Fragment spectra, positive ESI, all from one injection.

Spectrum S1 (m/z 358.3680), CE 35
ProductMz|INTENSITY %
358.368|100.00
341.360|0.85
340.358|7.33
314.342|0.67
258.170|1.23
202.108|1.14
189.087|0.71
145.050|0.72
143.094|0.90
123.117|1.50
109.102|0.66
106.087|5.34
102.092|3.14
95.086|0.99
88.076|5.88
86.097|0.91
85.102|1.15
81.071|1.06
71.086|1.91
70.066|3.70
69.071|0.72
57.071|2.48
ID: The ion is C22H48NO2+. Retention 3.2 min.
Assigned peaks: 358.368 precursor | 340.358 C22H46NO+ | 314.342 C20H44NO+ | 123.117 C9H15+ | 109.102 C8H13+ | 95.086 C7H11+ | 85.102 C6H13+ | 81.071 C6H9+ | 71.086 C5H11+ | 69.071 C5H9+ | 57.071 C4H9+

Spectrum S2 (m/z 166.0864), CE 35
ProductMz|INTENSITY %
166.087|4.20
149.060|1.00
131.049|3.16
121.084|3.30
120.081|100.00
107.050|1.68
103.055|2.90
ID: [M+H]+, C9H11NO2, NC(Cc1ccccc1)C(=O)O, Phenylalanine [level 2] Isomers are not excluded. Class: Organic acids and derivatives / Carboxylic acids and derivatives. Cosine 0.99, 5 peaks. Retention 3.2 min.
Assigned peaks: 166.087 precursor | 149.060 C9H9O2+ | 131.049 C9H7O+ | 120.081 C8H10N+ | 107.050 C7H7O+ | 103.055 C8H7+

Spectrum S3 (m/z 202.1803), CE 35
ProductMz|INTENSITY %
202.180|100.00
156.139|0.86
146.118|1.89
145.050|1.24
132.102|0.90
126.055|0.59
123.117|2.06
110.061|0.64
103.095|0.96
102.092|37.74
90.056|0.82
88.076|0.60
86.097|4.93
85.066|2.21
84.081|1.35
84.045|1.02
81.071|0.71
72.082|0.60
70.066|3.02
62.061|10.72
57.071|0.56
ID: Putatively 4-Hydroxy-1-(2-hydroxyethyl)-2,2,6,6-tetramethylpiperidine (C11H23NO2, [M+H]+): CC1(C)CC(O)CC(C)(C)N1CCO. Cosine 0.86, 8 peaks. Retention 3.2 min.
Assigned peaks: 202.180 precursor | 146.118 C7H16NO2+ | 123.117 C9H15+ | 102.092 C5H12NO+ | 88.076 C4H10NO+ | 85.066 C5H9O+ | 84.081 C5H10N+ tetrahydropyridinium (piperidine type) | 81.071 C6H9+ | 62.061 C2H8NO+

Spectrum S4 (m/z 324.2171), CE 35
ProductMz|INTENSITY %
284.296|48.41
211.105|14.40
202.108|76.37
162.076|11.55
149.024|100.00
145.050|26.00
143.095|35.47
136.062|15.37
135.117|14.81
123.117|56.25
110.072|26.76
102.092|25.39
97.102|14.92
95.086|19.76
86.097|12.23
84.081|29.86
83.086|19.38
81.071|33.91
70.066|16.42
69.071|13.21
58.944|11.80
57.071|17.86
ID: The ion is C18H30NO4+. Retention 3.2 min.
Assigned peaks: 202.108 C9H16NO4+ | 162.076 C6H12NO4+ | 149.024 C8H5O3+ | 145.050 C6H9O4+ | 135.117 C10H15+ | 123.117 C9H15+ | 102.092 C5H12NO+ | 97.102 C7H13+ | 95.086 C7H11+ | 86.097 C5H12N+ | 84.081 C5H10N+ | 83.086 C6H11+ | 81.071 C6H9+ | 70.066 C4H8N+ | 69.071 C5H9+ | 57.071 C4H9+

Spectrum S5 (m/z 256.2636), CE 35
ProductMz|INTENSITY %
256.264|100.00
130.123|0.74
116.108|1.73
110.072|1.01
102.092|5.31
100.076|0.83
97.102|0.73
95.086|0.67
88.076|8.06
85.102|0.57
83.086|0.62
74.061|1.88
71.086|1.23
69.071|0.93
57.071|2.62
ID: Putatively Palmitamide (C16H33NO, [M+H]+): CCCCCCCCCCCCCCCC(N)=O The spectrum does not place double bonds or branches. Compound class: Lipids and lipid-like molecules / Fatty Acyls. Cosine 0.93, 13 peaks. Retention 3.2 min.
Assigned peaks: 256.264 precursor | 130.123 C7H16NO+ | 116.108 C6H14NO+ | 102.092 C5H12NO+ | 100.076 C5H10NO+ | 97.102 C7H13+ | 95.086 C7H11+ | 88.076 C4H10NO+ | 85.102 C6H13+ | 83.086 C6H11+ | 74.061 C3H8NO+ | 71.086 C5H11+ | 69.071 C5H9+ | 57.071 C4H9+

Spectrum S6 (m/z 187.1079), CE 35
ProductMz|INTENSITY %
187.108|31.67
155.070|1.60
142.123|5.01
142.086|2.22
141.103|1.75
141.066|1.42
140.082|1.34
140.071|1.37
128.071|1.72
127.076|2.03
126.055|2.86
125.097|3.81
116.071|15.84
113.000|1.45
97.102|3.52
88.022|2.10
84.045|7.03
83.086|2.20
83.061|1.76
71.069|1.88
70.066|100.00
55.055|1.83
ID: The ion is C8H15N2O3+. Class: Carboxylic acids and derivatives. May be an in-source fragment. Retention 3.2 min.
Assigned peaks: 187.108 precursor | 116.071 C5H10NO2+ | 84.045 C4H6NO+ | 70.066 C4H8N+

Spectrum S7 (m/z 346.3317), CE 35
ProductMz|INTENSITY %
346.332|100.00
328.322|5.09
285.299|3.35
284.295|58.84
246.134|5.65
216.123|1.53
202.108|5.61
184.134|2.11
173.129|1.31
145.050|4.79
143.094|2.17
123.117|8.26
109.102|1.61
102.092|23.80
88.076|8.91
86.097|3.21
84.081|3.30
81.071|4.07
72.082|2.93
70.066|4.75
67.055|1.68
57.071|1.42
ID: The ion is C20H44NO3+. Retention 3.2 min.
Assigned peaks: 346.332 precursor | 328.322 C20H42NO2+ | 284.295 C18H38NO+ | 123.117 C9H15+ | 102.092 C5H12NO+ | 88.076 C4H10NO+ | 86.097 C5H12N+ | 84.081 C5H10N+ | 81.071 C6H9+ | 72.082 C4H10N+ | 70.066 C4H8N+
Structure candidates, most likely first: 2-[2-(2-hydroxyethoxy)ethyl-tetradecylamino]ethanol, CCCCCCCCCCCCCCN(CCO)CCOCCO as [M+H]+: 25% | Glycol stearate, CCCCCCCCCCCCCCCCCC(=O)OCCO as [M+NH4]+: 3% | other: 72%

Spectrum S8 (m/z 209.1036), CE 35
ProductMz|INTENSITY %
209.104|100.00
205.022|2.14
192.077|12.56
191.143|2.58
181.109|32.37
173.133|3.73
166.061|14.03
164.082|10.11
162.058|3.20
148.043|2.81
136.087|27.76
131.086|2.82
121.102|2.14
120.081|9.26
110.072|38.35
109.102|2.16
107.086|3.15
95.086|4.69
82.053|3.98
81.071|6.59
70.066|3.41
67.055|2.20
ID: Ion C9H13N4O2+, likely [M+H]+ of C9H12N4O2; structure open. Class: Carboxylic acids and derivatives. Retention 3.3 min.
Assigned peaks: 209.104 precursor | 192.077 C9H10N3O2+ | 181.109 C8H13N4O+ | 166.061 C7H8N3O2+ | 164.082 C8H10N3O+ | 136.087 C7H10N3+ | 120.081 C8H10N+ | 110.072 C5H8N3+ | 95.086 C7H11+ | 81.071 C6H9+ | 70.066 C4H8N+ | 67.055 C5H7+
Structure candidates, most likely first: 3-(1H-imidazol-5-ylmethyl)-6-methylpiperazine-2,5-dione, CC1NC(=O)C(Cc2cnc[nH]2)NC1=O as [M+H]+ (in silico): 10% | Alanylhistidine, CC(N)C(=O)NC(Cc1cnc[nH]1)C(=O)O as [M+H-H2O]+: 6% | 3-(1H-imidazol-5-ylmethyl)-1-methylpiperazine-2,5-dione, CN1CC(=O)NC(Cc2cnc[nH]2)C1=O as [M+H]+: 3% | other: 81%

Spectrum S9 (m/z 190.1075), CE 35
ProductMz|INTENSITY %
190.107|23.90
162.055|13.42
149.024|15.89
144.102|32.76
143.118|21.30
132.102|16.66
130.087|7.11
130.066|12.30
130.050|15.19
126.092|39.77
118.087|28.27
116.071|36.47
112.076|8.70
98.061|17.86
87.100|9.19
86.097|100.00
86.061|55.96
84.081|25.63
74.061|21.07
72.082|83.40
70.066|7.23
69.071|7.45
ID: The ion is C8H16NO4+. Class: Carboxylic acids and derivatives. Retention 3.3 min.
Assigned peaks: 190.107 precursor | 144.102 C7H14NO2+ | 132.102 C6H14NO2+ | 130.087 C6H12NO2+ | 130.050 C5H8NO3+ | 126.092 C7H12NO+ | 118.087 C5H12NO2+ | 116.071 C5H10NO2+ | 112.076 C6H10NO+ | 98.061 C5H8NO+ | 86.097 C5H12N+ | 86.061 C4H8NO+ | 84.081 C5H10N+ | 74.061 C3H8NO+ | 72.082 C4H10N+ | 70.066 C4H8N+ | 69.071 C5H9+

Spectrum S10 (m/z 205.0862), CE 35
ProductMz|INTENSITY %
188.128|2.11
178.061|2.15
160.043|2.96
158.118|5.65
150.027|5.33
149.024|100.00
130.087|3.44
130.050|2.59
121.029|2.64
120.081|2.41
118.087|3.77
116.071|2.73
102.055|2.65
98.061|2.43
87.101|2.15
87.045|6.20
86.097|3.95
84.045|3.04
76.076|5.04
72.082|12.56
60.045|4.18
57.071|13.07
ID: The ion is C12H13O3+. Retention 3.3 min.
Assigned peaks: 149.024 C8H5O3+ | 87.045 C4H7O2+ | 57.071 C4H9+
Structure candidates for C12H14O4 [M+H-H2O]+, most likely first: Diethyl phthalate, CCOC(=O)c1ccccc1C(=O)OCC: 10% | Monobutyl phthalate, CCCCOC(=O)c1ccccc1C(=O)O: 8% | other: 82%

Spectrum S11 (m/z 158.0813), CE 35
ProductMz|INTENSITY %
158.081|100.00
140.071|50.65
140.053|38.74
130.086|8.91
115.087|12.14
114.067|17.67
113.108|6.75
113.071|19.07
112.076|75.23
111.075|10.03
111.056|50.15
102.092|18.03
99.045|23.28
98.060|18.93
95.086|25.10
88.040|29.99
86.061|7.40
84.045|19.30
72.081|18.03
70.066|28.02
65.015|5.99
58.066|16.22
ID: The ion is C7H12NO3+. Retention 3.3 min.
Assigned peaks: 158.081 precursor | 140.071 C7H10NO2+ | 130.086 C6H12NO2+ | 112.076 C6H10NO+ | 102.092 C5H12NO+ | 99.045 C5H7O2+ | 98.060 C5H8NO+ | 88.040 C3H6NO2+ | 86.061 C4H8NO+ | 84.045 C4H6NO+ | 72.081 C4H10N+ | 70.066 C4H8N+ | 58.066 C3H8N+
Structure candidates for C7H11NO3 [M+H]+, most likely first: N-acetylproline, CC(=O)N1CCCC1C(=O)O: 26% | other: 74%

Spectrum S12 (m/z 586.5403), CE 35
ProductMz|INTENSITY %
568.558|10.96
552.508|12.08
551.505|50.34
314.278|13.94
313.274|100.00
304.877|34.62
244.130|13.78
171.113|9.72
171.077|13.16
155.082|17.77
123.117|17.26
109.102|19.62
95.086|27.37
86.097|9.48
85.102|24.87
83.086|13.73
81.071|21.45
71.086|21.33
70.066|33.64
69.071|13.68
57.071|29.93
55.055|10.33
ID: The ion is C35H72NO5+. Class: Glycerolipids. Retention 3.3 min.
Assigned peaks: 551.505 C35H67O4+ | 313.274 C19H37O3+ | 123.117 C9H15+ | 109.102 C8H13+ | 95.086 C7H11+ | 85.102 C6H13+ | 83.086 C6H11+ | 81.071 C6H9+ | 71.086 C5H11+ | 69.071 C5H9+ | 57.071 C4H9+ | 55.055 C4H7+

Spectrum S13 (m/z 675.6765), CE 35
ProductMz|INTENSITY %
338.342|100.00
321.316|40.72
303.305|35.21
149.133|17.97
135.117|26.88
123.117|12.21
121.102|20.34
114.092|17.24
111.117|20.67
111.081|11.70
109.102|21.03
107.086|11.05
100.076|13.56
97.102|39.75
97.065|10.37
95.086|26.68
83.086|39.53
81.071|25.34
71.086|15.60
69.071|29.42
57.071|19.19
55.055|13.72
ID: The ion is C44H87N2O2+. Class: Fatty Acyls. Retention 3.3 min.
Assigned peaks: 338.342 C22H44NO+ | 321.316 C22H41O+ | 303.305 C22H39+ | 149.133 C11H17+ | 135.117 C10H15+ | 123.117 C9H15+ | 121.102 C9H13+ | 114.092 C6H12NO+ | 111.117 C8H15+ | 111.081 C7H11O+ | 109.102 C8H13+ | 107.086 C8H11+ | 100.076 C5H10NO+ | 97.102 C7H13+ | 97.065 C6H9O+ | 95.086 C7H11+ | 83.086 C6H11+ | 81.071 C6H9+ | 71.086 C5H11+ | 69.071 C5H9+ | 57.071 C4H9+ | 55.055 C4H7+

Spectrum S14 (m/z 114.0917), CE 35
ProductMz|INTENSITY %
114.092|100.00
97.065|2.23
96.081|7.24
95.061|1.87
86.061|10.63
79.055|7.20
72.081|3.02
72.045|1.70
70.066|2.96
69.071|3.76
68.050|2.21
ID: The ion is C6H12NO+. Retention 3.3 min.
Assigned peaks: 114.092 precursor | 97.065 C6H9O+ | 96.081 C6H10N+ | 86.061 C4H8NO+ | 79.055 C6H7+ | 72.081 C4H10N+ | 72.045 C3H6NO+ | 70.066 C4H8N+ | 69.071 C5H9+ | 68.050 C4H6N+

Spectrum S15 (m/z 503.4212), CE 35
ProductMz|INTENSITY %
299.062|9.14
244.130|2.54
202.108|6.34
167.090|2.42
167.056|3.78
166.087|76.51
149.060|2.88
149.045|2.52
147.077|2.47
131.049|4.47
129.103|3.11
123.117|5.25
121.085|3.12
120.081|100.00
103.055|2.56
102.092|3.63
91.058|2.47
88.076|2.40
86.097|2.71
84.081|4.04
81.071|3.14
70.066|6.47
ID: Ion C31H55N2O3+, likely [M+NH4]+ of C31H51NO3; structure open. Class: Carboxylic acids and derivatives. Retention 3.3 min.
Assigned peaks: 166.087 C9H12NO2+ | 131.049 C9H7O+ | 123.117 C9H15+ | 120.081 C8H10N+ | 84.081 C5H10N+ | 70.066 C4H8N+

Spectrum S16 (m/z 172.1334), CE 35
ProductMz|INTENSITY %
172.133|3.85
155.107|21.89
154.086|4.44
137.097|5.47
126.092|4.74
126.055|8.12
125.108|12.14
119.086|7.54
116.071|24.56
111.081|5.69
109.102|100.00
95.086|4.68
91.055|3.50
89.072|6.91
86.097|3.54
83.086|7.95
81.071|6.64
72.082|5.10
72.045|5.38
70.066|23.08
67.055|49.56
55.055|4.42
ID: The ion is C9H18NO2+. Retention 3.3 min.
Assigned peaks: 172.133 precursor | 155.107 C9H15O2+ | 137.097 C9H13O+ | 126.092 C7H12NO+ | 119.086 C9H11+ | 116.071 C5H10NO2+ | 111.081 C7H11O+ | 109.102 C8H13+ | 95.086 C7H11+ | 83.086 C6H11+ | 81.071 C6H9+ | 72.082 C4H10N+ | 72.045 C3H6NO+ | 70.066 C4H8N+ | 67.055 C5H7+ | 55.055 C4H7+

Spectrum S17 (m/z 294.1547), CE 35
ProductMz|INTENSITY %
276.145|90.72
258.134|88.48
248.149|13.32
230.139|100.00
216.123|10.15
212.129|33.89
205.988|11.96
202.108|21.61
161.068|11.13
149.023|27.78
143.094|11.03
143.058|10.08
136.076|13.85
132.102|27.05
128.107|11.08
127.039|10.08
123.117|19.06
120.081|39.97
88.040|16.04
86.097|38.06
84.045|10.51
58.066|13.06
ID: Ion C12H24NO7+, likely [M+H]+ of C12H23NO7; structure open. Class: Carboxylic acids and derivatives. Retention 3.3 min.
Assigned peaks: 276.145 C12H22NO6+ | 258.134 C12H20NO5+ | 248.149 C11H22NO5+ | 230.139 C11H20NO4+ | 216.123 C10H18NO4+ | 212.129 C11H18NO3+ | 202.108 C9H16NO4+ | 149.023 C8H5O3+ | 136.076 C8H10NO+ | 132.102 C6H14NO2+ | 128.107 C7H14NO+ | 127.039 C6H7O3+ | 123.117 C9H15+ | 120.081 C8H10N+ | 88.040 C3H6NO2+ | 86.097 C5H12N+ | 84.045 C4H6NO+ | 58.066 C3H8N+

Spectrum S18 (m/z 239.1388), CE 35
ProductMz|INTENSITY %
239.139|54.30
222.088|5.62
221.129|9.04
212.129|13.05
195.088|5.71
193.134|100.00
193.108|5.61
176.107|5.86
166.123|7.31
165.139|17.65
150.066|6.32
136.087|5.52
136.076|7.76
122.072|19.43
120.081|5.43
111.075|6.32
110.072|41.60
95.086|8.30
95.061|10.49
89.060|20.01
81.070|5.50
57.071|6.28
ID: The ion is C12H19N2O3+. Retention 3.3 min.
Assigned peaks: 239.139 precursor | 221.129 C12H17N2O2+ | 212.129 C11H18NO3+ | 193.134 C11H17N2O+ | 176.107 C11H14NO+ | 166.123 C10H16NO+ | 165.139 C10H17N2+ | 136.076 C8H10NO+ | 120.081 C8H10N+ | 95.086 C7H11+ | 95.061 C5H7N2+ | 81.070 C6H9+ | 57.071 C4H9+

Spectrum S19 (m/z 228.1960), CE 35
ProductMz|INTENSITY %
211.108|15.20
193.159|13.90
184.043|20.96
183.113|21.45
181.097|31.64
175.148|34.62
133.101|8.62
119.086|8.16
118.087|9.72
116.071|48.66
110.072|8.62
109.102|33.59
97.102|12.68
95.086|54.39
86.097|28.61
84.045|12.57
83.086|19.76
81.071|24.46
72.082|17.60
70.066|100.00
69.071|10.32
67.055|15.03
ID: The ion is C13H26NO2+. Retention 3.3 min.
Assigned peaks: 193.159 C13H21O+ | 175.148 C13H19+ | 133.101 C10H13+ | 119.086 C9H11+ | 118.087 C5H12NO2+ | 116.071 C5H10NO2+ | 109.102 C8H13+ | 97.102 C7H13+ | 95.086 C7H11+ | 86.097 C5H12N+ | 84.045 C4H6NO+ | 83.086 C6H11+ | 81.071 C6H9+ | 72.082 C4H10N+ | 70.066 C4H8N+ | 69.071 C5H9+ | 67.055 C5H7+

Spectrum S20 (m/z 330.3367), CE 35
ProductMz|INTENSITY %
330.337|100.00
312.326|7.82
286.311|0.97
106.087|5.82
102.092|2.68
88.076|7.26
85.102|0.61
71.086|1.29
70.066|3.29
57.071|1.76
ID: Level 3: related to the [M+H]+ ion of Lauryldiethanolamine, CCCCCCCCCCCCN(CCO)CCO, with +C4H8 (+56.0626 Da). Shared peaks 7, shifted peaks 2. That gives C20H43NO2 ([M+H]+). Likely change: C4H8 more (longer chain). The scaffold is a hypothesis. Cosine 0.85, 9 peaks. Retention 3.3 min.
Assigned peaks: 330.337 precursor | 312.326 C20H42NO+ | 286.311 C18H40NO+ | 106.087 C4H12NO2+ | 102.092 C5H12NO+ | 88.076 C4H10NO+ | 85.102 C6H13+ | 71.086 C5H11+ | 70.066 C4H8N+ | 57.071 C4H9+

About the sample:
Organism or sample type: Bacteroides fragilis
MS platform: Thermo Q-Exactive HF
This injection: time: 24 h; strain: ATCC 25285; treatment: 13C-labelled inulin tracer; material: microbial cells; method: HILIC-HRMS
Study: Investigation of polyamine biosynthesis and metabolism in gut microbiome by stale isotope resolved metabolomics
